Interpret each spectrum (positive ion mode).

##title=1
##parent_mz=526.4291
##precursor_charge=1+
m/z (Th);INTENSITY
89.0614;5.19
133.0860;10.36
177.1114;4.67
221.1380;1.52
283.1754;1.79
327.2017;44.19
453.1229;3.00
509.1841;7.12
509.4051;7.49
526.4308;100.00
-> C27H60NO8+; most likely C27H56O8 as [M+NH4]+. No structure assigned. Class: Organooxygen compounds. Elutes at 113 s.
Assigned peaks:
- 283.1754 C12H27O7+
- 327.2017 C14H31O8+
- 509.4051 C27H57O8+
- 526.4308 precursor

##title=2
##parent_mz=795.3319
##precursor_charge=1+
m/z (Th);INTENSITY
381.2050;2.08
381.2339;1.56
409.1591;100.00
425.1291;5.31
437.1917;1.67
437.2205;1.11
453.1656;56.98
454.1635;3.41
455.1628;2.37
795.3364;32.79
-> The ion is C44H52NaO12+. Elutes at 32 s.
Assigned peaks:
- 409.1591 C31H21O+
- 453.1656 C27H26NaO5+
- 795.3364 precursor

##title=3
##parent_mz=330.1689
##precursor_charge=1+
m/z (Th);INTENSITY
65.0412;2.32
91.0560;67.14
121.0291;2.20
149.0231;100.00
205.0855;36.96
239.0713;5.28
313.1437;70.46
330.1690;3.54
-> [M+NH4]+ of C19H20O4: Benzyl butyl phthalate, CCCCOC(=O)c1ccccc1C(=O)OCc1ccccc1, or an isomer much like it. Class: Benzene and substituted derivatives. Elutes at 63 s.
Assigned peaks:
- 149.0231 C8H5O3+
- 205.0855 C12H13O3+
- 313.1437 C19H21O4+
- 330.1690 precursor
Possible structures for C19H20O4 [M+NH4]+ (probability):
- Benzyl butyl phthalate, CCCCOC(=O)c1ccccc1C(=O)OCc1ccccc1 (0.99)
- something else (0.01)

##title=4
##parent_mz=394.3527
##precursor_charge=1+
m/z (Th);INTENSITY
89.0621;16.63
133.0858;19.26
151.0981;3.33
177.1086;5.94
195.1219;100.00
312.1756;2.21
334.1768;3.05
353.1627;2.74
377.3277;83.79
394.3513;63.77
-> C21H48NO5+; most likely C21H44O5 as [M+NH4]+. No structure assigned. Class: Organooxygen compounds. Elutes at 132 s.
Assigned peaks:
- 195.1219 C8H19O5+
- 377.3277 C21H45O5+
- 394.3513 precursor
Possible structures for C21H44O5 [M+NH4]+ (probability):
- 2-[2-[2-(2-tridecoxyethoxy)ethoxy]ethoxy]ethanol, CCCCCCCCCCCCCOCCOCCOCCOCCO (0.26)
- 2-[2-[2-[2-(11-methyldodecoxy)ethoxy]ethoxy]ethoxy]ethanol, CC(C)CCCCCCCCCCOCCOCCOCCOCCO (0.03)
- something else (0.71)

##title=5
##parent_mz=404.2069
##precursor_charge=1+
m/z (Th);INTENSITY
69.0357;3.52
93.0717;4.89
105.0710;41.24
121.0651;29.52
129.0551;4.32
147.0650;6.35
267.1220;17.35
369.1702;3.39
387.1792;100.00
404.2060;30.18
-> C22H30NO6+; most likely C22H26O6 as [M+NH4]+. No structure assigned. Elutes at 29 s.
Assigned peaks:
- 121.0651 C8H9O+
- 129.0551 C6H9O3+
- 147.0650 C6H11O4+
- 267.1220 C14H19O5+
- 387.1792 C22H27O6+
- 404.2060 precursor
Possible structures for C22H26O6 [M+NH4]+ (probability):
- Cc1ccc(C2OC3COC(c4ccc(C)cc4)OC3C(C(O)CO)O2)cc1 (0.47)
- Cc1cccc(C2OC3COC(c4cccc(C)c4)OC3C(C(O)CO)O2)c1 (0.06)
- Cc1ccccc1C1OC2COC(c3ccccc3C)OC2C(C(O)CO)O1 (0.05)
- Cc1ccc(C2OCC(C3OC(c4ccc(C)cc4)OC3C(O)CO)O2)cc1 (0.04)
- something else (0.38)

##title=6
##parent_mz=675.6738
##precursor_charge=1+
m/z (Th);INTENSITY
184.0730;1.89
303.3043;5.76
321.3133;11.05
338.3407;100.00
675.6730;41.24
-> The ion is C44H87N2O2+. Class: Fatty Acyls. Elutes at 266 s.
Assigned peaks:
- 303.3043 C22H39+
- 321.3133 C22H41O+
- 338.3407 C22H44NO+
- 675.6730 precursor

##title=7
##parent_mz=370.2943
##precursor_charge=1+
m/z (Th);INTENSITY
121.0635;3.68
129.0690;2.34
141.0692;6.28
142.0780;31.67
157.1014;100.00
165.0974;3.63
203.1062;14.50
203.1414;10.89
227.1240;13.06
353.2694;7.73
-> Tentative composition C21H40NO4+. Elutes at 93 s.
Assigned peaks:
- 141.0692 C11H9+
- 142.0780 C11H10+•
- 157.1014 C12H13+
- 203.1062 C13H15O2+
- 353.2694 C21H37O4+
Possible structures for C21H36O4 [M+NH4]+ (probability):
- 2-[2-[2-(4-nonylphenoxy)ethoxy]ethoxy]ethanol, CCCCCCCCCc1ccc(OCCOCCOCCO)cc1 (0.21)
- CCCCCCC(C)(C)c1ccc(OCCOCCOCCO)cc1 (0.04)
- something else (0.75)

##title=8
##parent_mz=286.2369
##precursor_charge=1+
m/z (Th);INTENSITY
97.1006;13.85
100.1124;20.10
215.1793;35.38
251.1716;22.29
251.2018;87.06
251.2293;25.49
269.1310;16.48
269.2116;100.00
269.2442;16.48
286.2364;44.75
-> The ion is C16H32NO3+. Elutes at 215 s.
Assigned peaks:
- 97.1006 C7H13+
- 100.1124 C6H14N+
- 215.1793 C16H23+
- 251.2018 C16H27O2+
- 269.2116 C16H29O3+
- 286.2364 precursor

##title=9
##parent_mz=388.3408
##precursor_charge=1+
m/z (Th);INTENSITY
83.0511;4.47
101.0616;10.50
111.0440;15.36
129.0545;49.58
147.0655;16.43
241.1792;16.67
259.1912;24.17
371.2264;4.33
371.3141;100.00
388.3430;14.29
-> The ion is C22H46NO4+. Class: Fatty Acyls. Elutes at 246 s.
Assigned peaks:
- 111.0440 C6H7O2+
- 129.0545 C6H9O3+
- 147.0655 C6H11O4+
- 259.1912 C14H27O4+
- 371.3141 C22H43O4+
- 388.3430 precursor

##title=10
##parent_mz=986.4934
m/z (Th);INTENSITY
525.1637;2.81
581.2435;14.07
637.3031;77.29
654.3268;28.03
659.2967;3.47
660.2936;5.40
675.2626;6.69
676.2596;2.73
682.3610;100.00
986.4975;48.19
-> Unassigned. Elutes at 150 s.

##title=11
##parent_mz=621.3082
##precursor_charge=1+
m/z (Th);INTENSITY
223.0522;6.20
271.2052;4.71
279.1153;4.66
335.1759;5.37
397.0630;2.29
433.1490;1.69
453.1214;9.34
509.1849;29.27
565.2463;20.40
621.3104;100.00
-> C33H51O7P2+; most likely C33H50O7P2 as [M+H]+. No structure assigned. Class: Benzene and substituted derivatives. Elutes at 285 s.
Assigned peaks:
- 223.0522 C11H12O3P+
- 271.2052 C19H27O+
- 453.1214 C21H27O7P2+
- 509.1849 C25H35O7P2+
- 565.2463 C29H43O7P2+
- 621.3104 precursor
Possible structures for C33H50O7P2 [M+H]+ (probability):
- CC(C)(C)c1ccc(OP2OCC3(CO2)COP(=O)(Oc2ccc(C(C)(C)C)cc2C(C)(C)C)OC3)c(C(C)(C)C)c1 (0.30)
- CC(C)(C)c1ccc(OP2(=O)OCC3(CO2)COP(=O)(c2ccc(C(C)(C)C)cc2C(C)(C)C)OC3)c(C(C)(C)C)c1 (in silico) (0.04)
- something else (0.66)

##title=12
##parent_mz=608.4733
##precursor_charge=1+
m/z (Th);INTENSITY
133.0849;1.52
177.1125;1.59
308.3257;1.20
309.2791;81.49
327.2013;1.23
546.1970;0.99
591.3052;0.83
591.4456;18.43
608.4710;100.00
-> C32H66NO9+; most likely C32H62O9 as [M+NH4]+. No structure assigned. Class: Fatty Acyls. Elutes at 174 s.
Assigned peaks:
- 309.2791 C20H37O2+
- 591.4456 C32H63O9+
- 608.4710 precursor
Possible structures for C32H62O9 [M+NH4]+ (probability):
- CCCCCCCCC=CCCCCCCCC(=O)OCCOCCOCCOCCOCCOCCOCCO (in silico) (0.16)
- something else (0.84)

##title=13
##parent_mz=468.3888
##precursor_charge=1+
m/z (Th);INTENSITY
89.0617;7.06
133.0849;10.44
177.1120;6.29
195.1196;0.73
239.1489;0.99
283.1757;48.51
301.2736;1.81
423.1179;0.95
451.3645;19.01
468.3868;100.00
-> C24H54NO7+; most likely C24H50O7 as [M+NH4]+. No structure assigned. Class: Organooxygen compounds. Elutes at 98 s.
Assigned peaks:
- 283.1757 C12H27O7+
- 451.3645 C24H51O7+
- 468.3868 precursor
Possible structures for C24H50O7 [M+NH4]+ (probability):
- Hexaethylene glycol monododecyl ether, CCCCCCCCCCCCOCCOCCOCCOCCOCCOCCO (0.45)
- CCCCCCCCCCC(C)OCCOCCOCCOCCOCCOCCO (in silico) (0.04)
- CCCCCCCC(CCCC)OCCOCCOCCOCCOCCOCCO (0.03)
- something else (0.48)

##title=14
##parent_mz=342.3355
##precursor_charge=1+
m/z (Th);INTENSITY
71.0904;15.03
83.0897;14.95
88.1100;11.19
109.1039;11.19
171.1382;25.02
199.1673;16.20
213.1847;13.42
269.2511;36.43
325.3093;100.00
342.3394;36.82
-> The ion is C21H44NO2+. Elutes at 239 s.
Assigned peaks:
- 171.1382 C10H19O2+
- 213.1847 C13H25O2+
- 325.3093 C21H41O2+
- 342.3394 precursor

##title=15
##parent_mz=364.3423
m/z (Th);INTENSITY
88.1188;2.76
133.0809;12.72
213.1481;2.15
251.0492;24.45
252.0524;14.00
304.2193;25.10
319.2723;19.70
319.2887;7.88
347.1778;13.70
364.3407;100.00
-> No confident match or formula. Elutes at 108 s.

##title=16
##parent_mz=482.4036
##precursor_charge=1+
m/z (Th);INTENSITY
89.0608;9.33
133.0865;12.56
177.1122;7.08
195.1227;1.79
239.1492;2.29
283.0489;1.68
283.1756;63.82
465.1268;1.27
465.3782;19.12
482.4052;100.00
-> C25H56NO7+; most likely C25H52O7 as [M+NH4]+. No structure assigned. Class: Organooxygen compounds. Elutes at 120 s.
Assigned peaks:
- 283.1756 C12H27O7+
- 465.3782 C25H53O7+
- 482.4052 precursor
Possible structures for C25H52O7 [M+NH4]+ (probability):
- CCCCCCCCCCCCCOCCOCCOCCOCCOCCOCCO (0.22)
- CCCCCCCCCCCC(C)OCCOCCOCCOCCOCCOCCO (in silico) (0.10)
- something else (0.68)

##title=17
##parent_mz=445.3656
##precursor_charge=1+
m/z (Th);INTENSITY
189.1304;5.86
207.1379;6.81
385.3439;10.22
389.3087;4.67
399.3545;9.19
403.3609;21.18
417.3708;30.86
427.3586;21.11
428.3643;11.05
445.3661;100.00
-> The ion is C29H49O3+. Elutes at 293 s.
Assigned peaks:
- 207.1379 C13H19O2+
- 417.3708 C28H49O2+
- 427.3586 C29H47O2+
- 428.3643 C29H48O2+•
- 445.3661 precursor
Possible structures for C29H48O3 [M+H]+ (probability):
- CC(=O)Oc1cc(C)c2c(c1)CCC(C)(CCCC(C)CCCC(C)CCCC(C)C)O2 (0.10)
- CC(=CCC1=C(C)C(=O)C2(C)OC2(C)C1=O)CCCC(C)CCCC(C)CCCC(C)C (0.04)
- something else (0.86)

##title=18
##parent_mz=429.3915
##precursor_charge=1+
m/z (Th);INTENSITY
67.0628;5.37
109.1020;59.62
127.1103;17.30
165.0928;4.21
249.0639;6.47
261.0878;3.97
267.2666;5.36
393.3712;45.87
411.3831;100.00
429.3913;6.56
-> C26H53O4+; most likely C26H52O4 as [M+H]+. No structure assigned. Class: Fatty Acyls. Elutes at 270 s.
Assigned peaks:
- 109.1020 C8H13+
- 267.2666 C18H35O+
- 393.3712 C26H49O2+
- 411.3831 C26H51O3+
- 429.3913 precursor

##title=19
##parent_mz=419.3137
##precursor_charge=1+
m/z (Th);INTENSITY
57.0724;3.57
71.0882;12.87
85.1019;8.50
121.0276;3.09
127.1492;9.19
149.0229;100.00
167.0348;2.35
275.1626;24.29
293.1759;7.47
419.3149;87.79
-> The ion is C26H43O4+. Class: Benzene and substituted derivatives. Elutes at 293 s.
Assigned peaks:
- 85.1019 C6H13+
- 149.0229 C8H5O3+
- 275.1626 C17H23O3+
- 293.1759 C17H25O4+
- 419.3149 precursor

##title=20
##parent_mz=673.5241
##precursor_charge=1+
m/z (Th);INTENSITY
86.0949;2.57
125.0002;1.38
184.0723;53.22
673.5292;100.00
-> C37H74N2O6P+; most likely C37H73N2O6P as [M+H]+. No structure assigned. Class: Sphingolipids. Elutes at 268 s.
Assigned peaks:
- 184.0723 C5H15NO4P+
- 673.5292 precursor

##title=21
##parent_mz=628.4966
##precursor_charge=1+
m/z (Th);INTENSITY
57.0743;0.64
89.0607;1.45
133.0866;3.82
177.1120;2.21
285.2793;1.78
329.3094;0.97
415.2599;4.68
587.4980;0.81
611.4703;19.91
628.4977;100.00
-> C32H70NO10+; most likely C32H66O10 as [M+NH4]+. No structure assigned. Class: Organooxygen compounds. Elutes at 143 s.
Assigned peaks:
- 89.0607 C4H9O2+
- 133.0866 C6H13O3+
- 177.1120 C8H17O4+
- 285.2793 C18H37O2+
- 611.4703 C32H67O10+
- 628.4977 precursor
Possible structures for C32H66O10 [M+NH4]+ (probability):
- CCCCCCCCCCCCCCOCCOCCOCCOCCOCCOCCOCCOCCOCCO (0.46)
- something else (0.54)

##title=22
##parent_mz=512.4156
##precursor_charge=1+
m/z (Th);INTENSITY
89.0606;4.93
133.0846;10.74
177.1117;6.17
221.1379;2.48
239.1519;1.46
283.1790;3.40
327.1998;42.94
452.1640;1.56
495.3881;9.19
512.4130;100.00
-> C26H58NO8+; most likely C26H54O8 as [M+NH4]+. No structure assigned. Class: Organooxygen compounds. Elutes at 93 s.
Assigned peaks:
- 89.0606 C4H9O2+
- 177.1117 C8H17O4+
- 221.1379 C10H21O5+
- 327.1998 C14H31O8+
- 495.3881 C26H55O8+
- 512.4130 precursor
Possible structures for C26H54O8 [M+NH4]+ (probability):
- Dodecylheptaglycol, CCCCCCCCCCCCOCCOCCOCCOCCOCCOCCOCCO (0.18)
- CCCCCCCCCCC(C)OCCOCCOCCOCCOCCOCCOCCO (in silico) (0.07)
- CCCCCCCC(CCCC)OCCOCCOCCOCCOCCOCCOCCO (0.06)
- something else (0.69)

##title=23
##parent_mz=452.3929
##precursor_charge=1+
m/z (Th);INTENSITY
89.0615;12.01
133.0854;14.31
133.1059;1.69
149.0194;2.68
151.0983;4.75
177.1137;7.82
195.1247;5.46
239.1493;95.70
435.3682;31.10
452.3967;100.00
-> C24H54NO6+; most likely C24H50O6 as [M+NH4]+. No structure assigned. Class: Organooxygen compounds. Elutes at 146 s.
Assigned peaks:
- 239.1493 C10H23O6+
- 435.3682 C24H51O6+
- 452.3967 precursor
Possible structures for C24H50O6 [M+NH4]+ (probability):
- CCCCCCCCCCCCCCOCCOCCOCCOCCOCCO (0.43)
- CCCCCCCCCCCCC(C)OCCOCCOCCOCCOCCO (in silico) (0.05)
- something else (0.52)

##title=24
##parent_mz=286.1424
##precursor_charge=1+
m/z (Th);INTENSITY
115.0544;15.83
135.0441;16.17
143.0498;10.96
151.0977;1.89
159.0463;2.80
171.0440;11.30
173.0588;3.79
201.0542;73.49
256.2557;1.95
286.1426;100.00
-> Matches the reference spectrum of Piperine. Formula C17H19NO3, ion [M+H]+, structure O=C(C=CC=Cc1ccc2c(c1)OCO2)N1CCCCC1. (Alkaloids and derivatives). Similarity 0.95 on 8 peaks. Elutes at 36 s.
Assigned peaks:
- 115.0544 C9H7+
- 135.0441 C8H7O2+
- 143.0498 C10H7O+
- 171.0440 C11H7O2+
- 173.0588 C11H9O2+ (piece *C=CC=Cc1ccc2c(c1)OCO2)
- 201.0542 C12H9O3+ (piece *C(=O)C=CC=Cc1ccc2c(c1)OCO2)
- 286.1426 precursor

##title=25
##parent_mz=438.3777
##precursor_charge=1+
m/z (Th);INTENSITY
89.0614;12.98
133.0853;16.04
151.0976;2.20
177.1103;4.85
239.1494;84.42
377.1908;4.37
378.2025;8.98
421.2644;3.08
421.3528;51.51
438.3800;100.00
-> C23H52NO6+; most likely C23H48O6 as [M+NH4]+. No structure assigned. Class: Organooxygen compounds. Elutes at 128 s.
Assigned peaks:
- 239.1494 C10H23O6+
- 421.3528 C23H49O6+
- 438.3800 precursor
Possible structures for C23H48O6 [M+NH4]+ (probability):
- 2-[2-[2-[2-(2-tridecoxyethoxy)ethoxy]ethoxy]ethoxy]ethanol, CCCCCCCCCCCCCOCCOCCOCCOCCOCCO (0.20)
- CCCCCCCCCCCC(C)OCCOCCOCCOCCOCCO (in silico) (0.08)
- CC(C)CC(C)CCCC(C)CCOCCOCCOCCOCCOCCO (0.03)
- something else (0.69)

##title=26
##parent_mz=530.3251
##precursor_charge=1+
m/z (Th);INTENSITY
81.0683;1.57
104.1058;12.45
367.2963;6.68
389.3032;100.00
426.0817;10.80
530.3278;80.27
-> Fragments are those of a lysophosphatidylethanolamine. Mass fits LPE 22:4, C27H48NO7P, as [M+H]+. Elutes at 108 s.
Assigned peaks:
- 367.2963 C19H44O4P+
- 389.3032 C25H41O3+
- 530.3278 precursor

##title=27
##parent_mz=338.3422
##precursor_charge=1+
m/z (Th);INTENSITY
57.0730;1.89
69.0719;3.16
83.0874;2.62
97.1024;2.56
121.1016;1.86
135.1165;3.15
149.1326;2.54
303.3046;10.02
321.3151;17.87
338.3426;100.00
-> The ion is C22H44NO+. Class: Fatty Acyls. Elutes at 264 s.
Assigned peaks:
- 121.1016 C9H13+
- 135.1165 C10H15+
- 149.1326 C11H17+
- 303.3046 C22H39+
- 321.3151 C22H41O+
- 338.3426 precursor

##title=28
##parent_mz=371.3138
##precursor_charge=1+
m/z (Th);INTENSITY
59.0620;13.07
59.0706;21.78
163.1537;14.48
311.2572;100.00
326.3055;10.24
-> The ion is C22H43O4+. Elutes at 144 s.
Assigned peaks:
- 311.2572 C19H35O3+

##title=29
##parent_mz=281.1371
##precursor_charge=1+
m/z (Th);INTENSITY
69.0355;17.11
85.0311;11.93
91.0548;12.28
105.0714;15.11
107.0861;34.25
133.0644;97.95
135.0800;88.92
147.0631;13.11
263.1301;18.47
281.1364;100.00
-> The ion is C15H21O5+. Elutes at 46 s.
Assigned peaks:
- 91.0548 C7H7+
- 107.0861 C8H11+
- 133.0644 C9H9O+
- 135.0800 C9H11O+
- 281.1364 precursor

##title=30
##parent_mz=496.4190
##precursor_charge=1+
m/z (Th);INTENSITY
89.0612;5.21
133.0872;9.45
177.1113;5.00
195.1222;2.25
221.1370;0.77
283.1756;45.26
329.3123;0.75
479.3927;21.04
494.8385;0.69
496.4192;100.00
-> C26H58NO7+; most likely C26H54O7 as [M+NH4]+. No structure assigned. Class: Organooxygen compounds. Elutes at 147 s.
Assigned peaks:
- 195.1222 C8H19O5+
- 283.1756 C12H27O7+
- 479.3927 C26H55O7+
- 496.4192 precursor
Possible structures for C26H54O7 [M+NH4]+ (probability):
- 3,6,9,12,15,18-Hexaoxadotriacontan-1-ol, CCCCCCCCCCCCCCOCCOCCOCCOCCOCCOCCO (0.30)
- CCCCCCCCCCCCC(C)OCCOCCOCCOCCOCCOCCO (in silico) (0.07)
- something else (0.63)

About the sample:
This injection: run type: pooled QC; method: positive ion mode
Dataset: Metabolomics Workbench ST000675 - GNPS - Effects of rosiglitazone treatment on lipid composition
